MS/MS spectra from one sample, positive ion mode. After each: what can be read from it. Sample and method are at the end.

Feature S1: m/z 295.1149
109.0652 (46) <C7H9O+ (C6H11NaO5 lost)>; 119.0856 (51) <C9H11+ (C4H9NaO6 lost)>; 130.0056 (179);
151.0759 (50) <C9H11O2+ (C4H9NaO4 lost)>; 161.0962 (51) <C11H13O+ (C2H7NaO5 lost)>; 175.0760 (64) <C11H11O2+ (C2H9NaO4 lost)>;
191.0688 (68) <C9H12NaO3+ (C4H8O3 lost)>; 203.1072 (51) <C13H15O2+ (H5NaO4 lost)>; 232.0975 (62);
249.1100 (231) <C12H18NaO4+ (CH2O2 lost)>; 249.1586 (50); 277.1103 (73);
277.1543 (84); 295.1155 (1000) <precursor>
What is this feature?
Composition C13H20NaO6+; not identified further. This ion alone may not settle the call. Confidence 0.90. It comes off at 4.1 min.

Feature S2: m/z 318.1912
85.0286 (1000) <C4H5O2+>; 97.0649 (87) <C6H9O+>; 115.0755 (161) <C6H11O2+>;
144.1019 (53) <C7H14NO2+ (C8H14O4 lost)>; 199.0967 (472) <C10H15O4+ (C5H13NO2 lost)>; 300.1348 (37);
318.1911 (794) <precursor>
Identity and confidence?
CAR 8:1;O2, C15H27NO6, [M+H]+; acylcarnitine by its class-specific fragments. The places of the oxygens and of any double bond are not determined. It comes off at 3.8 min.

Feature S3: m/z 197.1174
93.0700 (122) <C7H9+ (C4H8O3 lost)>; 95.0492 (157) <C6H7O+ (C5H10O2 lost)>; 105.0700 (120) <C8H9+ (C3H8O3 lost)>;
107.0856 (427) <C8H11+ (C3H6O3 lost)>; 109.0649 (99) <C7H9O+ (C4H8O2 lost)>; 133.1013 (371) <C10H13+ (CH2O2 + H2O lost)>;
135.1169 (542) <C10H15+ (CH2O3 lost)>; 137.0599 (99) <C8H9O2+ (C3H8O lost)>; 137.0962 (113) <C9H13O+ (C2H4O2 lost)>;
141.0548 (112); 161.0963 (302) <C11H13O+ (2 H2O lost)>; 179.0711 (172);
179.1068 (1000) <C11H15O2+ (H2O lost)>; 197.1172 (783) <precursor>
What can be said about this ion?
Loliolide, C11H16O3, [M+H]+, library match (level 2). SMILES CC12CC(O)CC(C)(C)C1=CC(=O)O2 A positional isomer or stereoisomer could give the same spectrum. It comes off at 3.8 min.

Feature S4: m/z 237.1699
101.0598 (84) <C5H9O2+ (C6H16O3 lost)>; 103.0755 (1000) <C5H11O2+ (C6H14O3 lost)>; 117.0914 (84) <C6H13O2+ (C5H12O3 lost)>;
131.0858 (87); 149.0961 (86) <C10H13O+ (CH12O4 lost)>; 159.0803 (116);
163.0758 (152); 164.1071 (79); 177.0911 (197);
191.1068 (82); 192.1023 (96); 205.0853 (137);
219.1004 (100); 237.1704 (190) <precursor>
Best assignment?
Likely formula C11H24O5 ([M+H]+, ion C11H25O5+). Likely class: Organooxygen compounds. Confidence 0.96. It comes off at 4.0 min.

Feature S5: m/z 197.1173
93.0700 (109) <C7H9+ (C4H8O3 lost)>; 95.0492 (137) <C6H7O+ (C5H10O2 lost)>; 105.0700 (103) <C8H9+ (C3H8O3 lost)>;
107.0856 (412) <C8H11+ (C3H6O3 lost)>; 123.0804 (132) <C8H11O+ (C3H6O2 lost)>; 133.1012 (379) <C10H13+ (CH2O2 + H2O lost)>;
135.1169 (516) <C10H15+ (CH2O3 lost)>; 137.0598 (238) <C8H9O2+ (C3H8O lost)>; 137.0962 (130) <C9H13O+ (C2H4O2 lost)>;
151.0756 (182) <C9H11O2+ (C2H6O lost)>; 161.0962 (332) <C11H13O+ (2 H2O lost)>; 165.0547 (111);
179.1068 (1000) <C11H15O2+ (H2O lost)>; 197.1171 (823) <precursor>
Identity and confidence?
C11H16O3, seen as [M+H]+. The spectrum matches Loliolide, CC1(C)CC(O)CC2(C)OC(=O)C=C12 (MSI level 2). It comes off at 4.1 min.

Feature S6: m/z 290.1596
101.0600 (214) <C5H9O2+ (C8H15NO4 lost)>; 109.0649 (200) <C7H9O+ (C6H15NO5 lost)>; 111.0442 (170) <C6H7O2+ (C7H17NO4 lost)>;
121.1015 (97) <C9H13+ (C4H11NO6 lost)>; 123.0805 (93) <C8H11O+ (C5H13NO5 lost)>; 127.0755 (297) <C7H11O2+ (C6H13NO4 lost)>;
139.1120 (161) <C9H15O+ (C4H9NO5 lost)>; 167.1070 (191) <C10H15O2+ (C3H9NO4 lost)>; 168.1020 (136) <C9H14NO2+ (C4H10O4 lost)>;
169.0862 (1000) <C9H13O3+ (C4H11NO3 lost)>; 185.1179 (127) <C10H17O3+ (C3H7NO3 lost)>; 227.1281 (337) <C12H19O4+ (CH5NO2 lost)>;
255.1230 (146) <C13H19O5+ (H2O + NH3 lost)>; 273.1334 (161) <C13H21O6+ (NH3 lost)>
Identity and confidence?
Composition C13H24NO6+; not identified further. Confidence 0.99. It comes off at 4.0 min.

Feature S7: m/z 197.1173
93.0700 (134) <C7H9+ (C4H8O3 lost)>; 95.0492 (310) <C6H7O+ (C5H10O2 lost)>; 105.0701 (94) <C8H9+ (C3H8O3 lost)>;
107.0856 (385) <C8H11+ (C3H6O3 lost)>; 109.0649 (92) <C7H9O+ (C4H8O2 lost)>; 119.0856 (91) <C9H11+ (C2H6O3 lost)>;
133.1012 (396) <C10H13+ (CH2O2 + H2O lost)>; 135.1169 (519) <C10H15+ (CH2O3 lost)>; 137.0599 (139) <C8H9O2+ (C3H8O lost)>;
137.0961 (128) <C9H13O+ (C2H4O2 lost)>; 141.0547 (179); 161.0963 (355) <C11H13O+ (2 H2O lost)>;
179.1068 (1000) <C11H15O2+ (H2O lost)>; 197.1172 (821) <precursor>
Annotation?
[M+H]+ of Loliolide (C11H16O3); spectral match. C1(O)CC(C)(C)C2=CC(=O)OC2(C)C1 A positional isomer or stereoisomer could give the same spectrum. Class: Benzofurans. It comes off at 3.6 min.

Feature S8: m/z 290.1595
101.0598 (166) <C5H9O2+ (C8H15NO4 lost)>; 109.0649 (183) <C7H9O+ (C6H15NO5 lost)>; 111.0442 (130) <C6H7O2+ (C7H17NO4 lost)>;
121.1013 (86) <C9H13+ (C4H11NO6 lost)>; 123.0805 (61) <C8H11O+ (C5H13NO5 lost)>; 127.0755 (272) <C7H11O2+ (C6H13NO4 lost)>;
139.1119 (161) <C9H15O+ (C4H9NO5 lost)>; 157.1226 (44) <C9H17O2+ (C4H7NO4 lost)>; 167.1070 (155) <C10H15O2+ (C3H9NO4 lost)>;
169.0862 (1000) <C9H13O3+ (C4H11NO3 lost)>; 185.1175 (113) <C10H17O3+ (C3H7NO3 lost)>; 227.1282 (281) <C12H19O4+ (CH5NO2 lost)>;
273.1333 (117) <C13H21O6+ (NH3 lost)>; 290.1579 (51) <precursor>
What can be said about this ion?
Composition C13H24NO6+; not identified further. Confidence 0.99. It comes off at 3.9 min.

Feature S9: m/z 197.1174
93.0700 (123) <C7H9+ (C4H8O3 lost)>; 95.0492 (168) <C6H7O+ (C5H10O2 lost)>; 105.0701 (98) <C8H9+ (C3H8O3 lost)>;
107.0856 (352) <C8H11+ (C3H6O3 lost)>; 109.0649 (107) <C7H9O+ (C4H8O2 lost)>; 119.0857 (84) <C9H11+ (C2H6O3 lost)>;
133.1013 (385) <C10H13+ (CH2O2 + H2O lost)>; 135.1169 (529) <C10H15+ (CH2O3 lost)>; 137.0599 (121) <C8H9O2+ (C3H8O lost)>;
137.0962 (114) <C9H13O+ (C2H4O2 lost)>; 141.0547 (107); 161.0963 (322) <C11H13O+ (2 H2O lost)>;
179.1068 (1000) <C11H15O2+ (H2O lost)>; 197.1172 (791) <precursor>
Which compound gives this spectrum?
Neutral formula C11H16O3 ([M+H]+); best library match Loliolide, SMILES CC1(C)CC(O)CC2(C)OC(=O)C=C12. Stereochemistry is not determined. It comes off at 3.7 min.

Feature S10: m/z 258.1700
85.0286 (584) <C4H5O2+ (C9H19NO2 lost)>; 99.0442 (1000) <C5H7O2+ (C8H17NO2 lost)>; 138.0551 (80) <C7H8NO2+ (C6H16O2 lost)>;
166.0501 (65); 166.0866 (44); 170.0816 (66) <C8H12NO3+ (C5H12O lost)>;
198.0762 (97); 199.0968 (211) <C10H15O4+ (C3H9N lost)>; 208.0978 (36);
213.0759 (62); 226.0715 (43); 226.1080 (53);
240.1240 (33); 258.1687 (384) <precursor>
Annotation?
Composition C13H24NO4+; not identified further. Confidence 1.00. It comes off at 3.9 min.

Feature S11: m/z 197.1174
93.0699 (115) <C7H9+ (C4H8O3 lost)>; 95.0492 (130) <C6H7O+ (C5H10O2 lost)>; 107.0857 (370) <C8H11+ (C3H6O3 lost)>;
109.0650 (91) <C7H9O+ (C4H8O2 lost)>; 109.1013 (90) <C8H13+ (C3H4O3 lost)>; 119.0856 (108) <C9H11+ (C2H6O3 lost)>;
123.0805 (185) <C8H11O+ (C3H6O2 lost)>; 133.1013 (393) <C10H13+ (CH2O2 + H2O lost)>; 135.1169 (488) <C10H15+ (CH2O3 lost)>;
137.0599 (145) <C8H9O2+ (C3H8O lost)>; 137.0961 (126) <C9H13O+ (C2H4O2 lost)>; 161.0963 (310) <C11H13O+ (2 H2O lost)>;
179.1068 (1000) <C11H15O2+ (H2O lost)>; 197.1172 (775) <precursor>
Annotation?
Putatively Loliolide (C11H16O3, [M+H]+): CC1(C)CC(O)CC2(C)OC(=O)C=C12. Class: Benzofurans. It comes off at 3.9 min.

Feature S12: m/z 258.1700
85.0286 (1000) <C4H5O2+ (C9H19NO2 lost)>; 97.0650 (31); 144.1021 (33);
194.0803 (20); 199.0967 (145) <C10H15O4+ (C3H9N lost)>; 223.0965 (21);
226.1079 (22); 241.1068 (32); 258.1697 (406) <precursor>
Which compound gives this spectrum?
[M+H]+ of CAR 6:1, C13H23NO4 (rule-based lipid annotation). It comes off at 3.7 min.

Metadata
Organism or sample type: Pseudo-nitzschia delicatissima
Instrument: Q-Exactive
Sample metadata: material: culture dissolved organic matter; extract: unfiltered
Study: Pseudonitzschia Metabolomes
MassIVE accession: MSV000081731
